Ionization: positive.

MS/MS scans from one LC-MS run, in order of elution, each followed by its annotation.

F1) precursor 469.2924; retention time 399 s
57.0339 (46, C3H5O+), 57.0703 (41, C4H9+), 69.0703 (44, C5H9+), 83.0856 (50, C6H11+), 97.1013 (69, C7H13+), 98.9842 (456, H4O4P+), 155.0105 (999, C3H8O5P+), 173.0212 (134, C3H10O6P+), 229.0473 (118, C6H14O7P+)
Interpretation: [M+H]+ of LPG O-16:1, C22H45O8P.

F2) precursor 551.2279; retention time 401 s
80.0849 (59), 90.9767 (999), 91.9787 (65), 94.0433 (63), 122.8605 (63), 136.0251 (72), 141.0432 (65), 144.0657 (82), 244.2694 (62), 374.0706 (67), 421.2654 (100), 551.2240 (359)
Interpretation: No annotation.

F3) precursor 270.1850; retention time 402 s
140.0687 (53), 172.1128 (98, C12H14N+ (C6H10O lost)), 184.1119 (57, C13H14N+ (C5H10O lost)), 200.1440 (229, C14H18N+ (C4H6O lost)), 214.1586 (230, C15H20N+ (C3H4O lost)), 242.1903 (999, C17H24N+ (CO lost)), 243.1946 (110), 270.1849 (638, precursor)
Interpretation: Likely formula C18H23NO ([M+H]+, ion C18H24NO+).

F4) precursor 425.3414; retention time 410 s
90.9767 (755), 95.0856 (932, C7H11+), 107.0855 (551, C8H11+), 109.1013 (571, C8H13+), 119.0856 (598, C9H11+), 121.1012 (515, C9H13+), 133.1013 (646, C10H13+), 147.1170 (692, C11H15+), 149.0963 (696, C10H13O+), 161.1328 (501, C12H17+), 173.1328 (497, C13H17+), 175.1485 (647, C13H19+), 189.1638 (999, C14H21+), 203.1431 (699, C14H19O+)
Interpretation: Ion formula C29H45O2+; adduct and structure open.

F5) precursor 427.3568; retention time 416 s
81.0701 (340, C6H9+), 95.0856 (672, C7H11+), 107.0857 (290, C8H11+), 109.1013 (682, C8H13+), 121.1013 (353, C9H13+), 133.1011 (261, C10H13+), 135.1169 (363, C10H15+), 149.0962 (999, C10H13O+), 151.0756 (683, C9H11O2+), 177.1639 (408, C13H21+), 189.1638 (296, C14H21+), 191.1801 (275, C14H23+), 203.1796 (377, C15H23+), 427.3571 (298, precursor)
Interpretation: Ion formula C29H47O2+; adduct and structure open.
